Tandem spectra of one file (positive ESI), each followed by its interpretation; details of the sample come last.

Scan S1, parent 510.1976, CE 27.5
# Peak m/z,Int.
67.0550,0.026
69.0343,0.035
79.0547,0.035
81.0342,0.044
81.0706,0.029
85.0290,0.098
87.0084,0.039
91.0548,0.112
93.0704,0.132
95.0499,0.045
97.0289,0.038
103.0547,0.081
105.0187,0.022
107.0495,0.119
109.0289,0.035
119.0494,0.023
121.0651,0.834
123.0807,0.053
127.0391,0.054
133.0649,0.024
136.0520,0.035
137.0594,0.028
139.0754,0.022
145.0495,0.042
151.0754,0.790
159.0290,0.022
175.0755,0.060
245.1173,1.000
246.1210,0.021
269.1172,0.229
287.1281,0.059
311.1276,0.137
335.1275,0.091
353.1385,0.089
Likely formula C24H28O11 ([M+NH4]+, ion C24H32NO11+). (p = 0.99).
Ranked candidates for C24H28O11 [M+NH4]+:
  16% COc1cc(CCc2cccc(O)c2)cc(OC2OC(COC(=O)CC(=O)O)C(O)C(O)C2O)c1 (in silico)
  84% other
Peaks:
  353.1385 = C21H21O5+
  335.1275 = C21H19O4+
  311.1276 = C19H19O4+
  287.1281 = C17H19O4+
  269.1172 = C17H17O3+
  245.1173 = C15H17O3+
  175.0755 = C11H11O2+
  151.0754 = C9H11O2+
  145.0495 = C6H9O4+
  127.0391 = C6H7O3+
  123.0807 = C8H11O+
  121.0651 = C8H9O+
  107.0495 = C7H7O+
  103.0547 = C8H7+
  95.0499 = C6H7O+
  93.0704 = C7H9+
  91.0548 = C7H7+
  85.0290 = C4H5O2+
  81.0342 = C5H5O+

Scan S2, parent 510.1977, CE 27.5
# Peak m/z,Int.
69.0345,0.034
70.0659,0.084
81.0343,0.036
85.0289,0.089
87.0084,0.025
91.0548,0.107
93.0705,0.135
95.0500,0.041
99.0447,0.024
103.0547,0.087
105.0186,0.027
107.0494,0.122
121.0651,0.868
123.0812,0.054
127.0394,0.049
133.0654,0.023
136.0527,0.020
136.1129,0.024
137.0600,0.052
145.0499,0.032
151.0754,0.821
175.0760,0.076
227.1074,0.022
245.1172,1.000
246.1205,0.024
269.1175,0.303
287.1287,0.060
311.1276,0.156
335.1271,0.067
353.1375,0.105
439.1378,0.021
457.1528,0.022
Likely formula C24H28O11 ([M+NH4]+, ion C24H32NO11+). (p = 0.99).
Ranked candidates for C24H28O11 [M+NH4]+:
  16% COc1cc(CCc2cccc(O)c2)cc(OC2OC(COC(=O)CC(=O)O)C(O)C(O)C2O)c1 (in silico)
  84% other
Peaks:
  353.1375 = C21H21O5+
  335.1271 = C21H19O4+
  311.1276 = C19H19O4+
  287.1287 = C17H19O4+
  269.1175 = C17H17O3+
  245.1172 = C15H17O3+
  175.0760 = C11H11O2+
  151.0754 = C9H11O2+
  137.0600 = C8H9O2+
  127.0394 = C6H7O3+
  123.0812 = C8H11O+
  121.0651 = C8H9O+
  107.0494 = C7H7O+
  103.0547 = C8H7+
  95.0500 = C6H7O+
  93.0705 = C7H9+
  91.0548 = C7H7+
  85.0289 = C4H5O2+

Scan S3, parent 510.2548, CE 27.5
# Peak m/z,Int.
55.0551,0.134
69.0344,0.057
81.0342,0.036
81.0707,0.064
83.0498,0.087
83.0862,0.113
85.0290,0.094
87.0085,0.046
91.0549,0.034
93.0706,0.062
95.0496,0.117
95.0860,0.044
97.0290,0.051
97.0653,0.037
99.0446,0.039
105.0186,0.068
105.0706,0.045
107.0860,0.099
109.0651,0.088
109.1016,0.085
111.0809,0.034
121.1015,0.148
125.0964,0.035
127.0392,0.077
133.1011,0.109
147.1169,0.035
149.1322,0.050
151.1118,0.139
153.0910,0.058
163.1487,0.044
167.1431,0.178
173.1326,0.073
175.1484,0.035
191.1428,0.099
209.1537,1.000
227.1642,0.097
Likely formula C22H36O12 ([M+NH4]+, ion C22H40NO12+). (p = 0.93).
Peaks:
  227.1642 = C13H23O3+
  209.1537 = C13H21O2+
  191.1428 = C13H19O+
  173.1326 = C13H17+
  167.1431 = C11H19O+
  163.1487 = C12H19+
  153.0910 = C9H13O2+
  151.1118 = C10H15O+
  149.1322 = C11H17+
  133.1011 = C10H13+
  127.0392 = C6H7O3+
  121.1015 = C9H13+
  109.1016 = C8H13+
  109.0651 = C7H9O+
  107.0860 = C8H11+
  105.0706 = C8H9+
  105.0186 = C3H5O4+
  97.0290 = C5H5O2+
  95.0860 = C7H11+
  95.0496 = C6H7O+
  93.0706 = C7H9+
  87.0085 = C3H3O3+
  85.0290 = C4H5O2+
  83.0862 = C6H11+
  83.0498 = C5H7O+
  81.0707 = C6H9+
  69.0344 = C4H5O+
  55.0551 = C4H7+

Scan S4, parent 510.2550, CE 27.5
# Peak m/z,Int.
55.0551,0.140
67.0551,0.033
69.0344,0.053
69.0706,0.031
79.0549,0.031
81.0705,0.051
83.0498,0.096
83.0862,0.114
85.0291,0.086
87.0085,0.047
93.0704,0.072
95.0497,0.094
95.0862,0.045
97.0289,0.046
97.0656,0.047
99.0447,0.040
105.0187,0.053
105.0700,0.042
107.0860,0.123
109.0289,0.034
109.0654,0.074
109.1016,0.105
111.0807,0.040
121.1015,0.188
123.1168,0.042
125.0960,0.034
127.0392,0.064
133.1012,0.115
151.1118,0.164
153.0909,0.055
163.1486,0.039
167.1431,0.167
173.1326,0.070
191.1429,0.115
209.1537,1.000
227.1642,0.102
Likely formula C22H36O12 ([M+NH4]+, ion C22H40NO12+). (p = 0.93).
Peaks:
  227.1642 = C13H23O3+
  209.1537 = C13H21O2+
  191.1429 = C13H19O+
  173.1326 = C13H17+
  167.1431 = C11H19O+
  153.0909 = C9H13O2+
  151.1118 = C10H15O+
  133.1012 = C10H13+
  127.0392 = C6H7O3+
  123.1168 = C9H15+
  121.1015 = C9H13+
  111.0807 = C7H11O+
  109.1016 = C8H13+
  109.0654 = C7H9O+
  107.0860 = C8H11+
  105.0700 = C8H9+
  105.0187 = C3H5O4+
  99.0447 = C5H7O2+
  97.0656 = C6H9O+
  97.0289 = C5H5O2+
  95.0862 = C7H11+
  95.0497 = C6H7O+
  93.0704 = C7H9+
  87.0085 = C3H3O3+
  85.0291 = C4H5O2+
  83.0862 = C6H11+
  83.0498 = C5H7O+
  81.0705 = C6H9+
  69.0344 = C4H5O+
  55.0551 = C4H7+

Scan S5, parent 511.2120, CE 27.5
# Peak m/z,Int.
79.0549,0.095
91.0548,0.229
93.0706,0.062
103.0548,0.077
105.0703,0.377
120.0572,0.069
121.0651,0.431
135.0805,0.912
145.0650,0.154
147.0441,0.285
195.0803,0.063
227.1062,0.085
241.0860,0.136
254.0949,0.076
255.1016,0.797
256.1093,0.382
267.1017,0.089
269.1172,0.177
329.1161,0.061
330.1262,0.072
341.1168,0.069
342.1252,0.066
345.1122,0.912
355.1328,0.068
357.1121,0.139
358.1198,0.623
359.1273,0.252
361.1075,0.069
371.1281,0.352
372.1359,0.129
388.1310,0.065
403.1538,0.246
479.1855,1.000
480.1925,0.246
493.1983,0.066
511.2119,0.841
Ion formula probably C32H31O6+. (p = 0.84).
Peaks:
  511.2119 = C32H31O6+ precursor
  480.1925 = C31H28O5+•
  479.1855 = C31H27O5+
  403.1538 = C25H23O5+
  372.1359 = C24H20O4+•
  371.1281 = C24H19O4+
  361.1075 = C22H17O5+
  359.1273 = C23H19O4+
  358.1198 = C23H18O4+•
  357.1121 = C23H17O4+
  355.1328 = C24H19O3+
  345.1122 = C22H17O4+
  341.1168 = C23H17O3+
  269.1172 = C17H17O3+
  267.1017 = C17H15O3+
  256.1093 = C16H16O3+•
  255.1016 = C16H15O3+
  241.0860 = C15H13O3+
  227.1062 = C15H15O2+
  195.0803 = C14H11O+
  147.0441 = C9H7O2+
  145.0650 = C10H9O+
  135.0805 = C9H11O+
  121.0651 = C8H9O+
  105.0703 = C8H9+
  103.0548 = C8H7+
  93.0706 = C7H9+
  91.0548 = C7H7+
  79.0549 = C6H7+

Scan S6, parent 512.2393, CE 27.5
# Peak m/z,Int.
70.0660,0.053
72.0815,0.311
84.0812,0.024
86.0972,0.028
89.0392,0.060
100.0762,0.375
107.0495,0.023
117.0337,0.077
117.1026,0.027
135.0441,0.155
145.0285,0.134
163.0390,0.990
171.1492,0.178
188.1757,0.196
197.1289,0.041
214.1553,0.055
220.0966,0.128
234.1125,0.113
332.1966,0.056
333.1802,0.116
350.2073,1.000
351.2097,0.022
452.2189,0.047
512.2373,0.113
Likely formula C27H33N3O7 ([M+H]+, ion C27H34N3O7+). (p = 0.99).
Ranked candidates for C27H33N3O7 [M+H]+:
  13% CC(=O)NCCCN(CCCCNC(=O)C=Cc1ccc(O)c(O)c1)C(=O)C=Cc1ccc(O)c(O)c1 (in silico)
  7% CC(=O)NCCCCN(CCCNC(=O)C=Cc1ccc(O)c(O)c1)C(=O)C=Cc1ccc(O)c(O)c1 (in silico)
  80% other
Peaks:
  512.2373 = C27H34N3O7+ precursor
  452.2189 = C25H30N3O5+
  350.2073 = C18H28N3O4+
  333.1802 = C18H25N2O4+
  332.1966 = C18H26N3O3+
  234.1125 = C13H16NO3+
  220.0966 = C12H14NO3+
  214.1553 = C10H20N3O2+
  197.1289 = C10H17N2O2+
  188.1757 = C9H22N3O+
  171.1492 = C9H19N2O+
  163.0390 = C9H7O3+
  145.0285 = C9H5O2+
  135.0441 = C8H7O2+
  117.0337 = C8H5O+
  100.0762 = C5H10NO+
  89.0392 = C7H5+
  72.0815 = C4H10N+
  70.0660 = C4H8N+

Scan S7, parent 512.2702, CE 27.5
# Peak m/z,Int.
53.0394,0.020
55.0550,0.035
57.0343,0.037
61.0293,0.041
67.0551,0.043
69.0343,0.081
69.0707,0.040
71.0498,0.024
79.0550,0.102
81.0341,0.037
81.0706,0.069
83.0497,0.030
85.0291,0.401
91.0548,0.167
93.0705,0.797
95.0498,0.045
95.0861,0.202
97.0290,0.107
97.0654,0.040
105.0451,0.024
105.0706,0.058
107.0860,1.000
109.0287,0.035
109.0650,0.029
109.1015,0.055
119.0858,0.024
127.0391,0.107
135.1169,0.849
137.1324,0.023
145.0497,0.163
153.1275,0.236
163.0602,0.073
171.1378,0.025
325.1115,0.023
Likely formula C22H38O12 ([M+NH4]+, ion C22H42NO12+). (p = 0.98).
Peaks:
  163.0602 = C6H11O5+
  153.1275 = C10H17O+
  145.0497 = C6H9O4+
  135.1169 = C10H15+
  127.0391 = C6H7O3+
  109.1015 = C8H13+
  107.0860 = C8H11+
  105.0706 = C8H9+
  97.0654 = C6H9O+
  97.0290 = C5H5O2+
  95.0861 = C7H11+
  95.0498 = C6H7O+
  93.0705 = C7H9+
  91.0548 = C7H7+
  85.0291 = C4H5O2+
  81.0706 = C6H9+
  79.0550 = C6H7+
  69.0707 = C5H9+
  69.0343 = C4H5O+
  67.0551 = C5H7+
  61.0293 = C2H5O2+

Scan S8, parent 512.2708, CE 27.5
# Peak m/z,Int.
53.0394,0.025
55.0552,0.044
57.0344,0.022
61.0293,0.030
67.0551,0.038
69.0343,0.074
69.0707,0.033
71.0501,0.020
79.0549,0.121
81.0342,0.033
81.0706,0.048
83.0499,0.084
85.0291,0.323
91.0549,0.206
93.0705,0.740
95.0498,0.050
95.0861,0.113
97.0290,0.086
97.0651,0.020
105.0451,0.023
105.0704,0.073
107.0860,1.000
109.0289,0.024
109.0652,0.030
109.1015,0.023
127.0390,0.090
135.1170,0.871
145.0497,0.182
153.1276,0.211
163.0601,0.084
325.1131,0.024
Likely formula C22H38O12 ([M+NH4]+, ion C22H42NO12+). (p = 0.97).
Peaks:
  163.0601 = C6H11O5+
  153.1276 = C10H17O+
  145.0497 = C6H9O4+
  135.1170 = C10H15+
  127.0390 = C6H7O3+
  107.0860 = C8H11+
  105.0704 = C8H9+
  97.0290 = C5H5O2+
  95.0861 = C7H11+
  95.0498 = C6H7O+
  93.0705 = C7H9+
  91.0549 = C7H7+
  85.0291 = C4H5O2+
  83.0499 = C5H7O+
  81.0706 = C6H9+
  79.0549 = C6H7+
  69.0343 = C4H5O+
  55.0552 = C4H7+

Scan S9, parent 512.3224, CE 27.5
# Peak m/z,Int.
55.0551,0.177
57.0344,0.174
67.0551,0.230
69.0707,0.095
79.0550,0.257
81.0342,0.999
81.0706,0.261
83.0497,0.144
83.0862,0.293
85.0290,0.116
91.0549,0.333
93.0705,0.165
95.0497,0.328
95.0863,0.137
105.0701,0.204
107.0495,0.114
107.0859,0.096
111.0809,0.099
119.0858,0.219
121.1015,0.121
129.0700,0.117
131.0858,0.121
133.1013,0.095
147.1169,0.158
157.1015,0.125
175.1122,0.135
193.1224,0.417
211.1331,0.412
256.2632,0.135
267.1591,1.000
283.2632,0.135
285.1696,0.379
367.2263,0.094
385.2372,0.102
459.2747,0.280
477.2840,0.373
Likely formula C27H42O8 ([M+NH4]+, ion C27H46NO8+). (p = 0.99).
Peaks:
  477.2840 = C27H41O7+
  459.2747 = C27H39O6+
  385.2372 = C24H33O4+
  367.2263 = C24H31O3+
  285.1696 = C15H25O5+
  283.2632 = C18H35O2+
  267.1591 = C15H23O4+
  256.2632 = C16H34NO+
  211.1331 = C12H19O3+
  193.1224 = C12H17O2+
  175.1122 = C12H15O+
  157.1015 = C12H13+
  147.1169 = C11H15+
  133.1013 = C10H13+
  131.0858 = C10H11+
  129.0700 = C10H9+
  121.1015 = C9H13+
  119.0858 = C9H11+
  111.0809 = C7H11O+
  107.0859 = C8H11+
  107.0495 = C7H7O+
  105.0701 = C8H9+
  95.0863 = C7H11+
  95.0497 = C6H7O+
  93.0705 = C7H9+
  91.0549 = C7H7+
  85.0290 = C4H5O2+
  83.0862 = C6H11+
  83.0497 = C5H7O+
  81.0706 = C6H9+
  81.0342 = C5H5O+
  79.0550 = C6H7+
  69.0707 = C5H9+
  67.0551 = C5H7+
  57.0344 = C3H5O+
  55.0551 = C4H7+

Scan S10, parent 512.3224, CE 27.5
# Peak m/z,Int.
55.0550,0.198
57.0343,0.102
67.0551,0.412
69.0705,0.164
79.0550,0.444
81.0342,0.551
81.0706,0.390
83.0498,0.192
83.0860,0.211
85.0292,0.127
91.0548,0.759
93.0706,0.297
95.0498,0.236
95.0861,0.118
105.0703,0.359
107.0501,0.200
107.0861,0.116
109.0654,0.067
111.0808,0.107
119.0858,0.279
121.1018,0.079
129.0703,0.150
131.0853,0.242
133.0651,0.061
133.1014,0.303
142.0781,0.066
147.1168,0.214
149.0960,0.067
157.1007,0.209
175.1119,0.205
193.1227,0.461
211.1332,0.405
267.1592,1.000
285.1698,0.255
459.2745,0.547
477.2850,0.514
Likely formula C27H42O8 ([M+NH4]+, ion C27H46NO8+). (p = 0.99).
Peaks:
  477.2850 = C27H41O7+
  459.2745 = C27H39O6+
  285.1698 = C15H25O5+
  267.1592 = C15H23O4+
  211.1332 = C12H19O3+
  193.1227 = C12H17O2+
  175.1119 = C12H15O+
  157.1007 = C12H13+
  149.0960 = C10H13O+
  147.1168 = C11H15+
  133.1014 = C10H13+
  133.0651 = C9H9O+
  131.0853 = C10H11+
  129.0703 = C10H9+
  121.1018 = C9H13+
  119.0858 = C9H11+
  111.0808 = C7H11O+
  109.0654 = C7H9O+
  107.0861 = C8H11+
  107.0501 = C7H7O+
  105.0703 = C8H9+
  95.0861 = C7H11+
  95.0498 = C6H7O+
  93.0706 = C7H9+
  91.0548 = C7H7+
  85.0292 = C4H5O2+
  83.0860 = C6H11+
  83.0498 = C5H7O+
  81.0706 = C6H9+
  81.0342 = C5H5O+
  79.0550 = C6H7+
  69.0705 = C5H9+
  67.0551 = C5H7+
  57.0343 = C3H5O+
  55.0550 = C4H7+

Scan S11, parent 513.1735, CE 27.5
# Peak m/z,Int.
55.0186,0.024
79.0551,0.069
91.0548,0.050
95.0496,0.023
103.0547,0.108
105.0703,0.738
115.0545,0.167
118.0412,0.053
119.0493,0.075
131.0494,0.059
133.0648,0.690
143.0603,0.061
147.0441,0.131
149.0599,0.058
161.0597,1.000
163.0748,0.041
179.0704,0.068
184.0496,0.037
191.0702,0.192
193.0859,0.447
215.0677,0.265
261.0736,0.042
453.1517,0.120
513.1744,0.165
Likely formula C25H30O10 ([M+Na]+, ion C25H30NaO10+). (p = 1.00).
Peaks:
  513.1744 = C25H30NaO10+ precursor
  453.1517 = C23H26NaO8+
  261.0736 = C12H14NaO5+
  215.0677 = C11H12NaO3+
  193.0859 = C11H13O3+
  191.0702 = C11H11O3+
  179.0704 = C10H11O3+
  163.0748 = C10H11O2+
  161.0597 = C10H9O2+
  149.0599 = C9H9O2+
  147.0441 = C9H7O2+
  133.0648 = C9H9O+
  131.0494 = C9H7O+
  119.0493 = C8H7O+
  115.0545 = C9H7+
  105.0703 = C8H9+
  103.0547 = C8H7+
  91.0548 = C7H7+
  79.0551 = C6H7+

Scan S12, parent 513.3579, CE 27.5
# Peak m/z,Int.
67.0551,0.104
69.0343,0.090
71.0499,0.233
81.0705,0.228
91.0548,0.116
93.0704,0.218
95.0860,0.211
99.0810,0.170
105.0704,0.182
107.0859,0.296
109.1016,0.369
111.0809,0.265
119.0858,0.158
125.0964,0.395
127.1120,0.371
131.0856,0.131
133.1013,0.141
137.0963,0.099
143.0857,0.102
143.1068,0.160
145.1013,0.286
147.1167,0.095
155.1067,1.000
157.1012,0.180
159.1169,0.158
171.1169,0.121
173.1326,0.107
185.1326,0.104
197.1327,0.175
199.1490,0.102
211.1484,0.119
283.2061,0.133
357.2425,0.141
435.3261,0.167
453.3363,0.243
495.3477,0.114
The ion is C32H49O5+. (p = 0.99).
Peaks:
  495.3477 = C32H47O4+
  453.3363 = C30H45O3+
  435.3261 = C30H43O2+
  357.2425 = C23H33O3+
  283.2061 = C20H27O+
  211.1484 = C16H19+
  199.1490 = C15H19+
  197.1327 = C15H17+
  185.1326 = C14H17+
  173.1326 = C13H17+
  171.1169 = C13H15+
  159.1169 = C12H15+
  157.1012 = C12H13+
  155.1067 = C9H15O2+
  147.1167 = C11H15+
  145.1013 = C11H13+
  143.1068 = C8H15O2+
  143.0857 = C11H11+
  137.0963 = C9H13O+
  133.1013 = C10H13+
  131.0856 = C10H11+
  127.1120 = C8H15O+
  125.0964 = C8H13O+
  119.0858 = C9H11+
  111.0809 = C7H11O+
  109.1016 = C8H13+
  107.0859 = C8H11+
  105.0704 = C8H9+
  99.0810 = C6H11O+
  95.0860 = C7H11+
  93.0704 = C7H9+
  91.0548 = C7H7+
  81.0705 = C6H9+
  71.0499 = C4H7O+
  69.0343 = C4H5O+
  67.0551 = C5H7+

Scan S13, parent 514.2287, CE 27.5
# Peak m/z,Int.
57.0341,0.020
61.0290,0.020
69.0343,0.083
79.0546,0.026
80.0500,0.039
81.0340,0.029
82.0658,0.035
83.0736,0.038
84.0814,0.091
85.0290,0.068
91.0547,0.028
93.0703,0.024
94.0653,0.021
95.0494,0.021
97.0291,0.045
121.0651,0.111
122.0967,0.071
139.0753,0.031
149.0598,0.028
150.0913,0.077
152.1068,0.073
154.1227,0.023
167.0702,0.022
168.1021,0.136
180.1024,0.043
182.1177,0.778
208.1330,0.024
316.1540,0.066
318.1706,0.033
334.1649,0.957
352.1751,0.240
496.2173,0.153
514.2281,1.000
The ion is C24H36NO11+. (p = 0.99).
Peaks:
  514.2281 = C24H36NO11+ precursor
  496.2173 = C24H34NO10+
  352.1751 = C18H26NO6+
  334.1649 = C18H24NO5+
  316.1540 = C18H22NO4+
  182.1177 = C10H16NO2+
  180.1024 = C10H14NO2+
  168.1021 = C9H14NO2+
  152.1068 = C9H14NO+
  150.0913 = C9H12NO+
  122.0967 = C8H12N+
  121.0651 = C8H9O+
  97.0291 = C5H5O2+
  85.0290 = C4H5O2+
  84.0814 = C5H10N+
  80.0500 = C5H6N+
  69.0343 = C4H5O+

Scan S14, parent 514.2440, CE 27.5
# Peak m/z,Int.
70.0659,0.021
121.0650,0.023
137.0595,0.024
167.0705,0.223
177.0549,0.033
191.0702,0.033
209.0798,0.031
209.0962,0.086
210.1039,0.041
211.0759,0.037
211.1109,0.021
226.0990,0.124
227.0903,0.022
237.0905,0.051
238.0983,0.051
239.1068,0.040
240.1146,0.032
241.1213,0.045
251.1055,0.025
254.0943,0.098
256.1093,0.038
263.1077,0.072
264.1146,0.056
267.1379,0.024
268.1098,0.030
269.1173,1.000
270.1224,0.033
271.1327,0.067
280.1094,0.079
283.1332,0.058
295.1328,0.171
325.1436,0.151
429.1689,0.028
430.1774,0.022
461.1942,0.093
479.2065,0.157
Likely formula C28H32O8 ([M+NH4]+, ion C28H36NO8+). (p = 0.98).
Peaks:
  479.2065 = C28H31O7+
  325.1436 = C20H21O4+
  295.1328 = C19H19O3+
  283.1332 = C18H19O3+
  271.1327 = C17H19O3+
  269.1173 = C17H17O3+
  263.1077 = C18H15O2+
  239.1068 = C16H15O2+
  237.0905 = C16H13O2+
  226.0990 = C15H14O2+•
  209.0962 = C15H13O+
  167.0705 = C9H11O3+

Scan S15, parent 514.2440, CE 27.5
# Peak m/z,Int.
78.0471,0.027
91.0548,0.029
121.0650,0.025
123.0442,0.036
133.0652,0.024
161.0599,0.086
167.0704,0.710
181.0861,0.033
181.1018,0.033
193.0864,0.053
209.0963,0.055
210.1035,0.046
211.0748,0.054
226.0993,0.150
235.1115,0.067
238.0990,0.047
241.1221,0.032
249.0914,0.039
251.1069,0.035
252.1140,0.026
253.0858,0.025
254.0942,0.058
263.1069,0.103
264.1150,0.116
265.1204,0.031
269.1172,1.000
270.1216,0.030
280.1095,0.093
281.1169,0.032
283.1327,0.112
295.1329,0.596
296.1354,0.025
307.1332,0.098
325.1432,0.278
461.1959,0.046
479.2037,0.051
Likely formula C28H32O8 ([M+NH4]+, ion C28H36NO8+). (p = 0.98).
Peaks:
  461.1959 = C28H29O6+
  325.1432 = C20H21O4+
  307.1332 = C20H19O3+
  295.1329 = C19H19O3+
  283.1327 = C18H19O3+
  269.1172 = C17H17O3+
  264.1150 = C18H16O2+•
  263.1069 = C18H15O2+
  235.1115 = C17H15O+
  226.0993 = C15H14O2+•
  211.0748 = C14H11O2+
  209.0963 = C15H13O+
  193.0864 = C11H13O3+
  167.0704 = C9H11O3+
  161.0599 = C10H9O2+

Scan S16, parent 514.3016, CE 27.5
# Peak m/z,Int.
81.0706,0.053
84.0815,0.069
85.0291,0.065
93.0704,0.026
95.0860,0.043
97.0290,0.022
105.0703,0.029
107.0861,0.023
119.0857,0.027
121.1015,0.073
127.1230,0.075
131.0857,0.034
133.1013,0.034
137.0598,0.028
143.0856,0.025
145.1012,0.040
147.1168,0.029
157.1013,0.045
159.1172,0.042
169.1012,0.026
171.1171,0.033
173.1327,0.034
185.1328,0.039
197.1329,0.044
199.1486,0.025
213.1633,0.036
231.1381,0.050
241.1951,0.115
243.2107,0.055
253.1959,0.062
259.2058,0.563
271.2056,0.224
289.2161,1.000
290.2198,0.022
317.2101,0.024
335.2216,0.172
Likely formula C26H40O9 ([M+NH4]+, ion C26H44NO9+). (p = 0.97).
Peaks:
  335.2216 = C20H31O4+
  289.2161 = C19H29O2+
  271.2056 = C19H27O+
  259.2058 = C18H27O+
  253.1959 = C19H25+
  243.2107 = C18H27+
  241.1951 = C18H25+
  231.1381 = C15H19O2+
  197.1329 = C15H17+
  159.1172 = C12H15+
  157.1013 = C12H13+
  145.1012 = C11H13+
  121.1015 = C9H13+
  95.0860 = C7H11+
  85.0291 = C4H5O2+
  81.0706 = C6H9+

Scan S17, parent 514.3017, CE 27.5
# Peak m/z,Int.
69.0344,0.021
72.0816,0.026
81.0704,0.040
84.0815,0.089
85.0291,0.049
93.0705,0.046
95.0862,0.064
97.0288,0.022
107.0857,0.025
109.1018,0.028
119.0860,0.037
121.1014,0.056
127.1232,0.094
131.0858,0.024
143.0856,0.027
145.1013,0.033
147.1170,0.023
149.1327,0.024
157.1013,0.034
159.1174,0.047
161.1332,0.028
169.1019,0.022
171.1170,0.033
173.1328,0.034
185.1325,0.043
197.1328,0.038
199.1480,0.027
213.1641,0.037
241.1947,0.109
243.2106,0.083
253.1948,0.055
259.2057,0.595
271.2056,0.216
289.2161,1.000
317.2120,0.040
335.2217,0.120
Likely formula C26H40O9 ([M+NH4]+, ion C26H44NO9+). (p = 0.97).
Peaks:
  335.2217 = C20H31O4+
  317.2120 = C20H29O3+
  289.2161 = C19H29O2+
  271.2056 = C19H27O+
  259.2057 = C18H27O+
  253.1948 = C19H25+
  243.2106 = C18H27+
  241.1947 = C18H25+
  185.1325 = C14H17+
  159.1174 = C12H15+
  121.1014 = C9H13+
  95.0862 = C7H11+
  93.0705 = C7H9+
  85.0291 = C4H5O2+
  81.0704 = C6H9+

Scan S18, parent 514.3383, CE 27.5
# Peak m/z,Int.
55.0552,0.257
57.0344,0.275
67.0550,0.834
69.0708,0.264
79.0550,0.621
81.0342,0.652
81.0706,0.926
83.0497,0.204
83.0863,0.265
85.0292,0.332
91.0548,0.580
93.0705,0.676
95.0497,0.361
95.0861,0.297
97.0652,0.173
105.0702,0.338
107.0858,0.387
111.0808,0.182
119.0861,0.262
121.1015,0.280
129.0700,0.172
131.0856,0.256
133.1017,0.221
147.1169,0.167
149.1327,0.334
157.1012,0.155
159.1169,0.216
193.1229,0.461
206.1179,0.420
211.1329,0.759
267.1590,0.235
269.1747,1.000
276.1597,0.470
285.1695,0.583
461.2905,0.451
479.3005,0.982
The ion is C27H48NO8+. (p = 0.97).
Peaks:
  479.3005 = C27H43O7+
  461.2905 = C27H41O6+
  285.1695 = C15H25O5+
  276.1597 = C16H22NO3+
  269.1747 = C15H25O4+
  267.1590 = C15H23O4+
  211.1329 = C12H19O3+
  206.1179 = C12H16NO2+
  193.1229 = C12H17O2+
  159.1169 = C12H15+
  157.1012 = C12H13+
  149.1327 = C11H17+
  147.1169 = C11H15+
  133.1017 = C10H13+
  131.0856 = C10H11+
  129.0700 = C10H9+
  121.1015 = C9H13+
  119.0861 = C9H11+
  111.0808 = C7H11O+
  107.0858 = C8H11+
  105.0702 = C8H9+
  97.0652 = C6H9O+
  95.0861 = C7H11+
  95.0497 = C6H7O+
  93.0705 = C7H9+
  91.0548 = C7H7+
  85.0292 = C4H5O2+
  83.0863 = C6H11+
  83.0497 = C5H7O+
  81.0706 = C6H9+
  81.0342 = C5H5O+
  79.0550 = C6H7+
  69.0708 = C5H9+
  67.0550 = C5H7+
  57.0344 = C3H5O+
  55.0552 = C4H7+

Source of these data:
Organism listed for the study: Stemona japonica
Acquired on: Q Exactive
Study: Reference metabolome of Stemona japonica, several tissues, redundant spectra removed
